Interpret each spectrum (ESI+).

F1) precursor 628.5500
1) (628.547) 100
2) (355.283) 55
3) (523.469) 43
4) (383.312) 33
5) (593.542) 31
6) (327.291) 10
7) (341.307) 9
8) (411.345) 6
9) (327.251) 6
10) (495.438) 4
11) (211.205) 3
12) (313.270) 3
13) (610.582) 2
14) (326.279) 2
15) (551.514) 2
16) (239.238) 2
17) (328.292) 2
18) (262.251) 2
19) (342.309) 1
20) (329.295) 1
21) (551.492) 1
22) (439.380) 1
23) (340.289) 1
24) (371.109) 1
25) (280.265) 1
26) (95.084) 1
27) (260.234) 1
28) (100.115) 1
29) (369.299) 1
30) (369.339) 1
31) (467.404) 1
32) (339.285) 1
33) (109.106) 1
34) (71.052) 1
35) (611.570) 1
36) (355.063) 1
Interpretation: Composition C37H74NO6+; not identified further. Likely class: Glycerolipids. Retention time: 505 s.
Assigned peaks: 628.547 = C37H74NO6+ precursor; 523.469 = C33H63O4+ (C4H11NO2 lost); 495.438 = C31H59O4+ (C6H15NO2 lost); 411.345 = C25H47O4+; 355.283 = C21H39O4+; 341.307 = C21H41O3+; 327.291 = C20H39O3+; 327.251 = C19H35O4+; 211.205 = C14H27O+

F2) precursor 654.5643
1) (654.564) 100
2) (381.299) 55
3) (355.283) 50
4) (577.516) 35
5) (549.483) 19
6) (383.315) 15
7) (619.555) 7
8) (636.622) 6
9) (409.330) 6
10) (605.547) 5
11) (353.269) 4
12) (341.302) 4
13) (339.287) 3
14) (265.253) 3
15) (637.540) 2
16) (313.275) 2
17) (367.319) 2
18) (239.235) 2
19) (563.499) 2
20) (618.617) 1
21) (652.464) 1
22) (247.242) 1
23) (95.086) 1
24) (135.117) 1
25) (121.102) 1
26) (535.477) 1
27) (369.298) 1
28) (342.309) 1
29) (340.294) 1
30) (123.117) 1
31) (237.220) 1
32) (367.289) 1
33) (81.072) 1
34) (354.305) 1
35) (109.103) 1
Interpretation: Likely formula C39H72O6 ([M+NH4]+, ion C39H76NO6+). Likely class: Glycerolipids. Retention time: 508 s.
Assigned peaks: 654.564 = C39H76NO6+ precursor; 637.540 = C39H73O6+ (NH3 lost); 577.516 = C37H69O4+ (C2H7NO2 lost); 409.330 = C25H45O4+; 383.315 = C23H43O4+; 381.299 = C23H41O4+; 355.283 = C21H39O4+; 353.269 = C21H37O4+; 265.253 = C18H33O+

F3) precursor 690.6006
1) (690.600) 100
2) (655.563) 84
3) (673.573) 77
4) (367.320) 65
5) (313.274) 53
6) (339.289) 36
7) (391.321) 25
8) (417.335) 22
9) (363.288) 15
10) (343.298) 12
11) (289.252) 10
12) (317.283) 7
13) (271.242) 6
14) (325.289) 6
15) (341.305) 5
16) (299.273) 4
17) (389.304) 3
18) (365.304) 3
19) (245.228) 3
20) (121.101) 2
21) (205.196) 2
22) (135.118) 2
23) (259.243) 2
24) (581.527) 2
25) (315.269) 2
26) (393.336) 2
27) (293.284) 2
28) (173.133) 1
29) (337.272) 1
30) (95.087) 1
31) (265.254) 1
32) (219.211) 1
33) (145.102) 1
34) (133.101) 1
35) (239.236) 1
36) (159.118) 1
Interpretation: Level 3: DG 40:4 | C43H76O5 | [M+NH4]+. Retention time: 508 s.
Assigned peaks: 690.600 = C43H80NO5+ precursor; 673.573 = C43H77O5+ (NH3 lost); 655.563 = C43H75O4+ (H2O + NH3 lost); 417.335 = C27H45O3+; 391.321 = C25H43O3+; 367.320 = C23H43O3+; 363.288 = C23H39O3+; 343.298 = C24H39O+; 341.305 = C21H41O3+; 339.289 = C21H39O3+; 325.289 = C24H37+; 317.283 = C22H37O+; 313.274 = C19H37O3+; 299.273 = C22H35+; 289.252 = C20H33O+; 271.242 = C20H31+

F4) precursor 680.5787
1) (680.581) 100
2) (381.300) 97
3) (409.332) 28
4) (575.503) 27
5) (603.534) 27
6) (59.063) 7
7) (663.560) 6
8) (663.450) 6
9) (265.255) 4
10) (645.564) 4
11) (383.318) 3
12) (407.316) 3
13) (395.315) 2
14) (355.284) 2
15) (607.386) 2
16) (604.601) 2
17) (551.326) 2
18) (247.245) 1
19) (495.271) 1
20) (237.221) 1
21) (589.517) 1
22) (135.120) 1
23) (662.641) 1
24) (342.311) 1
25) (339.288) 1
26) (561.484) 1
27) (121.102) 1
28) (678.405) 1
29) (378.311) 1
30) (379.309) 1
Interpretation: Likely formula C41H74O6 ([M+NH4]+, ion C41H78NO6+). Likely class: Glycerolipids. Retention time: 513 s.
Assigned peaks: 680.581 = C41H78NO6+ precursor; 663.560 = C41H75O6+ (NH3 lost); 603.534 = C39H71O4+ (C2H7NO2 lost); 575.503 = C37H67O4+ (C4H11NO2 lost); 409.332 = C25H45O4+; 381.300 = C23H41O4+; 265.255 = C18H33O+

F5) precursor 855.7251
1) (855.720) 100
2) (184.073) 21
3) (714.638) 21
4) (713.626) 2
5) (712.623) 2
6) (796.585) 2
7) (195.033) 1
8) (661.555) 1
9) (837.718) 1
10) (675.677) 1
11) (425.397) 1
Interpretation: Lipid: SM 45:2;O2 (C50H99N2O6P, [M+H]+). Retention time: 516 s.
Assigned peaks: 713.626 = C43H86O5P+ (C7H14N2O lost); 661.555 = C38H78O6P+ (C12H22N2 lost); 184.073 = C5H15NO4P+

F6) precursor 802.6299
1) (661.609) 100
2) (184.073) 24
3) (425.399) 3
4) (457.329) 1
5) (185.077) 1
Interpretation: Composition C45H89NO8P+; not identified further. Likely class: Glycerophospholipids. Retention time: 518 s.
Assigned peaks: 184.073 = C5H15NO4P+

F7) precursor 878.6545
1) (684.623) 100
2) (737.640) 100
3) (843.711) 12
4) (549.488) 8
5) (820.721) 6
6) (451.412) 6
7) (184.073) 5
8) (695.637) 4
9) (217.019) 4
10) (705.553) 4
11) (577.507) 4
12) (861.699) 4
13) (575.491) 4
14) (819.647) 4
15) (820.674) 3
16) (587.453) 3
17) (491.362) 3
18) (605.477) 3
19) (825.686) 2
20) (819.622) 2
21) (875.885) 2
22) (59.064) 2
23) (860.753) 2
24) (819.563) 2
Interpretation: Fragments are those of a phosphatidylethanolamine. Mass fits PE 46:5, C51H92NO8P, as [M+H]+. Retention time: 519 s.
Assigned peaks: 695.637 = C47H83O3+ (C4H10NO5P lost); 549.488 = C35H65O4+

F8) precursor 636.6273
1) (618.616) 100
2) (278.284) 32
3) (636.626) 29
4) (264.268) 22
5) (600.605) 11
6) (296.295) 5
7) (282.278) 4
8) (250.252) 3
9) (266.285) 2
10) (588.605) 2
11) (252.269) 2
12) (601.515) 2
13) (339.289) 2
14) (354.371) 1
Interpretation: Likely formula C41H81NO3 ([M+H]+, ion C41H82NO3+). Retention time: 520 s.
Assigned peaks: 636.626 = C41H82NO3+ precursor; 618.616 = C41H80NO2+ (H2O lost); 600.605 = C41H78NO+ (2 H2O lost); 296.295 = C19H38NO+; 278.284 = C19H36N+; 264.268 = C18H34N+

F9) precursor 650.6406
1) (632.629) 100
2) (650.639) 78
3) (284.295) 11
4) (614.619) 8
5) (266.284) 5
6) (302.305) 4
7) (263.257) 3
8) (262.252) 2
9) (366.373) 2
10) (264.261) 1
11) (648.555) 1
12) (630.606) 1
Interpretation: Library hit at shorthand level: Cer 42:1;O2 | C42H83NO3 | [M+H]+. (ceramide). Retention time: 523 s.
Assigned peaks: 650.639 = C42H84NO3+ precursor; 366.373 = C24H48NO+; 302.305 = C18H40NO2+; 284.295 = C18H38NO+; 266.284 = C18H36N+

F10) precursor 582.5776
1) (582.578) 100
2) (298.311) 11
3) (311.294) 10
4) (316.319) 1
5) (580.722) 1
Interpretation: Composition C37H76NO3+; not identified further. Retention time: 533 s.
Assigned peaks: 582.578 = C37H76NO3+ precursor; 311.294 = C20H39O2+; 298.311 = C19H40NO+

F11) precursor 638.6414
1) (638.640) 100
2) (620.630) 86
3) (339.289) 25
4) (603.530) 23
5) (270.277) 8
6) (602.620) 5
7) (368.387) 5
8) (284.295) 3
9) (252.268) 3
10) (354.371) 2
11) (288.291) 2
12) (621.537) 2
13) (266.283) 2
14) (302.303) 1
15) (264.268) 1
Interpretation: Composition C41H84NO3+; not identified further. Likely class: Sphingolipids. Retention time: 536 s.
Assigned peaks: 638.640 = C41H84NO3+ precursor; 620.630 = C41H82NO2+ (H2O lost); 602.620 = C41H80NO+ (2 H2O lost); 368.387 = C24H50NO+; 339.289 = C21H39O3+

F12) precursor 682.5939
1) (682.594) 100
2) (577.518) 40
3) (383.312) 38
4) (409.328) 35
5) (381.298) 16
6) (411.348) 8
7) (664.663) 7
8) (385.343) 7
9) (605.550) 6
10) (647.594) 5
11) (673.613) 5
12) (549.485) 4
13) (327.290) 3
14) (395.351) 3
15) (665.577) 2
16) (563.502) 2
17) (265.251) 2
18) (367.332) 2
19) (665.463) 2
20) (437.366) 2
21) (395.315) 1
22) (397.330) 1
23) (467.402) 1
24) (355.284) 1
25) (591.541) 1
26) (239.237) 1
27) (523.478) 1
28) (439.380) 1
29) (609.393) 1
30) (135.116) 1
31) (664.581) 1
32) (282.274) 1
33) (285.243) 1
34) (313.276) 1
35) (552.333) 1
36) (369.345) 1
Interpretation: [M+NH4]+ of TG 38:1, C41H76O6 (rule-based lipid annotation). Only the total of carbons and double bonds is known. Retention time: 537 s.
Assigned peaks: 682.594 = C41H80NO6+ precursor; 665.577 = C41H77O6+ (NH3 lost); 605.550 = C39H73O4+ (C2H7NO2 lost); 577.518 = C37H69O4+ (C4H11NO2 lost); 563.502 = C36H67O4+ (C5H13NO2 lost); 549.485 = C35H65O4+ (C6H15NO2 lost); 411.348 = C25H47O4+; 395.351 = C25H47O3+; 381.298 = C23H41O4+; 327.290 = C20H39O3+

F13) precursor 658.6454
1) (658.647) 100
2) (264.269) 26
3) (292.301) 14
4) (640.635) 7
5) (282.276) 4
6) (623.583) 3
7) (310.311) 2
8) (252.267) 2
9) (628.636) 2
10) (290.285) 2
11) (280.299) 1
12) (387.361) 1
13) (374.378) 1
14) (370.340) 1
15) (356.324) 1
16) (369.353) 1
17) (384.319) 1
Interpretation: Composition C44H84NO2+; not identified further. Likely class: Sphingolipids. Retention time: 538 s.
Assigned peaks: 658.647 = C44H84NO2+ precursor; 640.635 = C44H82NO+ (H2O lost); 628.636 = C43H82NO+ (CH2O lost); 387.361 = C27H47O+; 374.378 = C26H48N+; 310.311 = C20H40NO+; 292.301 = C20H38N+; 290.285 = C20H36N+; 280.299 = C19H38N+; 264.269 = C18H34N+; 252.267 = C17H34N+

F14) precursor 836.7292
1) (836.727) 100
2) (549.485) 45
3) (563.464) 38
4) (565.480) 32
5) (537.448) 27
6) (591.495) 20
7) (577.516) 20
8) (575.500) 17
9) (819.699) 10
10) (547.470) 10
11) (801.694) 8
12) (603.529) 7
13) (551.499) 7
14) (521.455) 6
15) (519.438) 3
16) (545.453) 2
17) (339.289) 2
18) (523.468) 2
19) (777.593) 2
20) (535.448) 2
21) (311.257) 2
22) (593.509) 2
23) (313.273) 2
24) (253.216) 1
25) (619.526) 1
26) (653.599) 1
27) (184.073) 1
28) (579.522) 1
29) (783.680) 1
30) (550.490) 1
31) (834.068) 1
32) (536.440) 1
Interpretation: Formula only (level 4): ion C51H98NO7+; adduct uncertain. Retention time: 549 s.
Assigned peaks: 836.727 = C51H98NO7+ precursor; 801.694 = C51H93O6+ (H2O + NH3 lost); 591.495 = C37H67O5+; 577.516 = C37H69O4+; 575.500 = C37H67O4+; 565.480 = C35H65O5+; 563.464 = C35H63O5+; 549.485 = C35H65O4+; 547.470 = C35H63O4+; 537.448 = C33H61O5+; 521.455 = C33H61O4+; 519.438 = C33H59O4+; 339.289 = C21H39O3+

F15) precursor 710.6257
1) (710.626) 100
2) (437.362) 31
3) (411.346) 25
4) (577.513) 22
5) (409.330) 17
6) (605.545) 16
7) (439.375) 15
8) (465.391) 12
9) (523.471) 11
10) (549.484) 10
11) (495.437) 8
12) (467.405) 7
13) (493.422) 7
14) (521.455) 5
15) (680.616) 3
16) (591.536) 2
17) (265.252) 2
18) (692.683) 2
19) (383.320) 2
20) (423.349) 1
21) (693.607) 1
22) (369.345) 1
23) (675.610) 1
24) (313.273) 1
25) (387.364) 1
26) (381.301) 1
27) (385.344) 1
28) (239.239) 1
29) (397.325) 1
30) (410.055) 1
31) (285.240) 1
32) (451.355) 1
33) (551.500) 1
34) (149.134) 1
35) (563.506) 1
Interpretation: [M+NH4]+ of TG 40:1, C43H80O6 (rule-based lipid annotation). Retention time: 557 s.
Assigned peaks: 710.626 = C43H84NO6+ precursor; 693.607 = C43H81O6+ (NH3 lost); 680.616 = C42H82NO5+ (CH2O lost); 591.536 = C38H71O4+ (C5H13NO2 lost); 549.484 = C35H65O4+ (C8H19NO2 lost); 523.471 = C33H63O4+ (C10H21NO2 lost); 521.455 = C33H61O4+ (C10H23NO2 lost); 493.422 = C31H57O4+; 465.391 = C29H53O4+; 437.362 = C27H49O4+; 423.349 = C26H47O4+; 411.346 = C25H47O4+; 409.330 = C25H45O4+; 265.252 = C18H33O+

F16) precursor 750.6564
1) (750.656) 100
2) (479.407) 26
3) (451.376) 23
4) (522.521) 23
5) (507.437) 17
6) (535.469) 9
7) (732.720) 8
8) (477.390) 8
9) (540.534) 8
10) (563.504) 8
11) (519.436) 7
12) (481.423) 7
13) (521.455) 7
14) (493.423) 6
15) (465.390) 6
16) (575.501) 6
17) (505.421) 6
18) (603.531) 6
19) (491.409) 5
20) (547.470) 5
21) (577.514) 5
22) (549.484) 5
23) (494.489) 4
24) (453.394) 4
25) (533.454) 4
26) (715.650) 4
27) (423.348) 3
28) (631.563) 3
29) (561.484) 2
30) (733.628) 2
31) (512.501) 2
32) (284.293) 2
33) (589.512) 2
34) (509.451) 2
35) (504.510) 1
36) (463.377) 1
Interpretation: Composition C46H88NO6+; not identified further. Retention time: 569 s.
Assigned peaks: 750.656 = C46H88NO6+ precursor; 631.563 = C41H75O4+ (C5H13NO2 lost); 603.531 = C39H71O4+ (C7H17NO2 lost); 575.501 = C37H67O4+ (C9H21NO2 lost); 563.504 = C36H67O4+ (C10H21NO2 lost); 561.484 = C36H65O4+ (C10H23NO2 lost); 549.484 = C35H65O4+; 547.470 = C35H63O4+; 540.534 = C34H70NO3+; 535.469 = C34H63O4+; 533.454 = C34H61O4+; 522.521 = C34H68NO2+; 521.455 = C33H61O4+; 512.501 = C32H66NO3+; 493.423 = C31H57O4+; 491.409 = C31H55O4+; 481.423 = C30H57O4+; 479.407 = C30H55O4+; 463.377 = C29H51O4+; 453.394 = C28H53O4+; 451.376 = C28H51O4+; 423.348 = C26H47O4+; 284.293 = C18H38NO+

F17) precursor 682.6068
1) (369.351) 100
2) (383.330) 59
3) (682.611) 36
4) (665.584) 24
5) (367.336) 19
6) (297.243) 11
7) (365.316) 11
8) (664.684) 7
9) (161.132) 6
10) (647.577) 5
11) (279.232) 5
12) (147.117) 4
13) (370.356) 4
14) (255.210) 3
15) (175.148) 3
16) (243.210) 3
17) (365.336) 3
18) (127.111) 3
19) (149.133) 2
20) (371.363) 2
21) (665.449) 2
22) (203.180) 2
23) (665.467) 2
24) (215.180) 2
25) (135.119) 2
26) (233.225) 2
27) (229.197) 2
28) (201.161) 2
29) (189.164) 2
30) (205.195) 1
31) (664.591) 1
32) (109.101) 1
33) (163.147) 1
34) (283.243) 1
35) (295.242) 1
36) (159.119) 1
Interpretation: [M+NH4]+ of CE 18:2;O, C45H76O3. Retention time: 572 s.
Assigned peaks: 682.611 = C45H80NO3+ precursor; 665.584 = C45H77O3+ (NH3 lost); 647.577 = C45H75O2+ (H2O + NH3 lost); 383.330 = C27H43O+; 369.351 = C27H45+; 367.336 = C27H43+; 297.243 = C18H33O3+; 279.232 = C18H31O2+; 161.132 = C12H17+

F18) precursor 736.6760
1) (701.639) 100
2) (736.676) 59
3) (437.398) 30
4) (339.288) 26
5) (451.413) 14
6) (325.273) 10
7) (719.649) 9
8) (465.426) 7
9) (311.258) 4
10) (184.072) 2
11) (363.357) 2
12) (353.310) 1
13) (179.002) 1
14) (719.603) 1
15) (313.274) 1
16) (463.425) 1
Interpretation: Lipid: DG 43:2 (C46H86O5, [M+NH4]+). Retention time: 572 s.
Assigned peaks: 736.676 = C46H90NO5+ precursor; 451.413 = C29H55O3+; 437.398 = C28H53O3+; 339.288 = C21H39O3+; 325.273 = C20H37O3+

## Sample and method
Organism: Homo sapiens
Method: positive mode QTOF
Material: cultured liver cells
Strain: HepG2
Project: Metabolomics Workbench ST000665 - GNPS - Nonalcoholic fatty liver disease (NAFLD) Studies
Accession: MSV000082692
